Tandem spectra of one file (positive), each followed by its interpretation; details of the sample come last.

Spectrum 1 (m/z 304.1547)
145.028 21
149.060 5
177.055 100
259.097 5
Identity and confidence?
Composition C17H22NO4+; not identified further. Elutes at 1.8 min.
Peaks: 145.028 = C9H5O2+ | 149.060 = C9H9O2+ | 177.055 = C10H9O3+ | 259.097 = C15H15O4+ (C2H7N lost)

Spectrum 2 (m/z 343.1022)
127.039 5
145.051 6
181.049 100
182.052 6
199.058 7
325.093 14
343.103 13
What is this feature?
Composition C15H19O9+; not identified further. Elutes at 2.3 min.
Peaks: 127.039 = C6H7O3+ | 181.049 = C9H9O4+ | 325.093 = C15H17O8+ (H2O lost) | 343.103 = C15H19O9+ (precursor)

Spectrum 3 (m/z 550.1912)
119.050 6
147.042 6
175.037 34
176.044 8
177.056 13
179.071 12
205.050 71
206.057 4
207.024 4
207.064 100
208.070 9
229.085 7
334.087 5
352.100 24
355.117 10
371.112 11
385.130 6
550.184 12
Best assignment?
C26H32NO12+; most likely C26H31NO12 as [M+H]+. No structure assigned. Elutes at 2.7 min.
Peaks: 119.050 = C8H7O+ | 179.071 = C10H11O3+ | 205.050 = C11H9O4+ | 207.064 = C11H11O4+ | 229.085 = C14H13O3+ | 355.117 = C20H19O6+ | 371.112 = C20H19O7+
Possible structures for C26H31NO12 [M+H]+ (probability): COc1cc(C(O)C(CO)Oc2c(OC)cc(C=CC(=O)NC(CCC(=O)O)C(=O)O)cc2OC)ccc1O (in silico): 0.15 | not listed: 0.85

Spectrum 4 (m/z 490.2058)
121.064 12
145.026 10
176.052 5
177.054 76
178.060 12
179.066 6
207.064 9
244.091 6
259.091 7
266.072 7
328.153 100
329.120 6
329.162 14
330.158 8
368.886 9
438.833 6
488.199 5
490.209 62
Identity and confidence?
C25H32NO9+; most likely C25H31NO9 as [M+H]+. No structure assigned. Elutes at 2.7 min.
Peaks: 121.064 = C8H9O+ | 177.054 = C10H9O3+ | 207.064 = C11H11O4+ | 328.153 = C19H22NO4+ | 329.120 = C15H21O8+ | 490.209 = C25H32NO9+ (precursor)

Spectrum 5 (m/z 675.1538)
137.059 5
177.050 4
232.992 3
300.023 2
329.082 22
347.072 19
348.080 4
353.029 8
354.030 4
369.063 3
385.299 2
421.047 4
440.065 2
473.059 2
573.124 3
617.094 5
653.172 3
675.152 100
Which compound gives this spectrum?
C29H32NaO17+; most likely C29H32O17 as [M+Na]+. No structure assigned. Elutes at 2.9 min.
Peaks: 137.059 = C8H9O2+ | 177.050 = C8H10NaO3+ | 473.059 = C18H17O15+ | 675.152 = C29H32NaO17+ (precursor)
Possible structures for C29H32O17 [M+Na]+ (probability): COc1cc(-c2oc3c(OC)c(O)cc(O)c3c(=O)c2OC2OC(COC(=O)CC(C)(O)CC(=O)O)C(O)C(O)C2O)ccc1O: 0.43 | COc1c(OC2OC(COC(=O)CC(C)(O)CC(=O)O)C(O)C(O)C2O)c(OC)c2oc(-c3ccc(O)c(O)c3)cc(=O)c2c1O (in silico): 0.03 | not listed: 0.54

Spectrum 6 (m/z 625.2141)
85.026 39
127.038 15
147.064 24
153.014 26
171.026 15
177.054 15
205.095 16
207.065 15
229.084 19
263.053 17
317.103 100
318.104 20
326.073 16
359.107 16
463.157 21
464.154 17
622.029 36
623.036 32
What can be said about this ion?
Composition C29H37O15+; not identified further. Elutes at 3.2 min.
Peaks: 127.038 = C6H7O3+ | 147.064 = C6H11O4+ | 177.054 = C10H9O3+ | 207.065 = C11H11O4+ | 229.084 = C14H13O3+ | 263.053 = C13H11O6+ | 317.103 = C17H17O6+ | 463.157 = C23H27O10+
Possible structures for C29H36O15 [M+H]+ (probability): Methyl hesperidin, COc1ccc(C2CC(=O)c3c(O)cc(OC4OC(COC5OC(C)C(O)C(O)C5O)C(O)C(O)C4O)cc3O2)cc1OC: 0.10 | Methyl hesperidine, AldrichCPR, COc1ccc(C2CC(=O)c3c(OC)cc(OC4OC(COC5OC(C)C(O)C(O)C5O)C(O)C(O)C4O)cc3O2)cc1O: 0.08 | not listed: 0.82

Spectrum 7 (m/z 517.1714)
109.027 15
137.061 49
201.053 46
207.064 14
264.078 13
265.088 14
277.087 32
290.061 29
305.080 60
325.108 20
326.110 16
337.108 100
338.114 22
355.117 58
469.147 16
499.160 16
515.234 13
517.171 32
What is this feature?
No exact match. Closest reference: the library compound, COc1cc(C2Oc3c(OC)cc(C=CC(=O)OC4CC(O)(C(=O)O)CC(O)C4O)cc3C2CO)ccc1O ([M+H]+ 547.1810), shifted by -30.0106 (-CH2O). Ion C26H29O11+, neutral C26H28O11. The formula is firmer than the structure. Elutes at 3.5 min.
Peaks: 137.061 = C8H9O2+ | 201.053 = C12H9O3+ | 265.088 = C17H13O3+ | 277.087 = C18H13O3+ | 305.080 = C19H13O4+ | 325.108 = C19H17O5+ | 337.108 = C20H17O5+ | 355.117 = C20H19O6+ | 517.171 = C26H29O11+ (precursor)

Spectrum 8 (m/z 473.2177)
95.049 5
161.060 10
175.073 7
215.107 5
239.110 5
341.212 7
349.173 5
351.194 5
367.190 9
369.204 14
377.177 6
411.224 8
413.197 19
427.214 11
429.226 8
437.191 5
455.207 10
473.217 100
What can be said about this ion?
Composition C26H33O8+; not identified further. Elutes at 4.7 min.
Peaks: 95.049 = C6H7O+ | 161.060 = C10H9O2+ | 215.107 = C14H15O2+ | 239.110 = C9H19O7+ | 341.212 = C22H29O3+ | 351.194 = C23H27O3+ | 367.190 = C23H27O4+ | 369.204 = C23H29O4+ | 377.177 = C24H25O4+ (C2H8O4 lost) | 413.197 = C24H29O6+ (C2H4O2 lost) | 427.214 = C25H31O6+ (CH2O2 lost) | 429.226 = C25H33O6+ (CO2 lost) | 455.207 = C26H31O7+ (H2O lost) | 473.217 = C26H33O8+ (precursor)

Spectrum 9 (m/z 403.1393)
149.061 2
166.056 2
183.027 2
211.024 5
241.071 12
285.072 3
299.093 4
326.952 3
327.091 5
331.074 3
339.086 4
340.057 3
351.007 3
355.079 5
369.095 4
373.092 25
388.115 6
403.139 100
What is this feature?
C21H23O8+; most likely C21H22O8 as [M+H]+. No structure assigned. Likely class: Flavonoids. Elutes at 5.1 min.
Peaks: 183.027 = C8H7O5+ | 211.024 = C9H7O6+ | 241.071 = C11H13O6+ | 299.093 = C17H15O5+ | 339.086 = C19H15O6+ (C2H8O2 lost) | 355.079 = C19H15O7+ (C2H8O lost) | 369.095 = C20H17O7+ (CH6O lost) | 373.092 = C19H17O8+ (C2H6 lost) | 403.139 = C21H23O8+ (precursor)
Possible structures for C21H22O8 [M+H]+ (probability): COc1ccc(OC)c(-c2cc(=O)c3c(OC)c(OC)c(OC)c(OC)c3o2)c1: 0.24 | Nobiletin, COc1ccc(-c2cc(=O)c3c(OC)c(OC)c(OC)c(OC)c3o2)cc1OC: 0.09 | 2-(2,4-dimethoxyphenyl)-5,6,7,8-tetramethoxychromen-4-one, COc1ccc(-c2cc(=O)c3c(OC)c(OC)c(OC)c(OC)c3o2)c(OC)c1: 0.04 | not listed: 0.63

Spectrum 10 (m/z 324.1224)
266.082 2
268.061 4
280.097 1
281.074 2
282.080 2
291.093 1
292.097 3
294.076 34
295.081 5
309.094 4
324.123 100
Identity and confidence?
Composition C19H18NO4+; not identified further. Likely class: Quinolines and derivatives. Elutes at 6.6 min.
Peaks: 266.082 = C16H12NO3+ (C3H6O lost) | 268.061 = C15H10NO4+ (C4H8 lost) | 280.097 = C17H14NO3+ (C2H4O lost) | 292.097 = C18H14NO3+ (CH4O lost) | 294.076 = C17H12NO4+ (C2H6 lost) | 324.123 = C19H18NO4+ (precursor)

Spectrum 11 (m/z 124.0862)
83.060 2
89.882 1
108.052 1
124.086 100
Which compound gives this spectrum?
Composition C6H10N3+; not identified further. Elutes at 12.3 min.
Peaks: 83.060 = C4H7N2+ (C2H3N lost) | 124.086 = C6H10N3+ (precursor)

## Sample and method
Source: Citrus sinensis
MS platform: maXis 4G
Preparation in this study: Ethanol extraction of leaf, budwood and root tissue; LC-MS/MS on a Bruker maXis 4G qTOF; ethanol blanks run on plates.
Health: Sick
Strain: Valencia scion
Extract: ethanol
Setting: orchard grove
Genotype: rootstock Swingle
Material: Budwood
Disease rating: 5
Project: UCR citrus survivor study orchard samples 2016 2017
Repository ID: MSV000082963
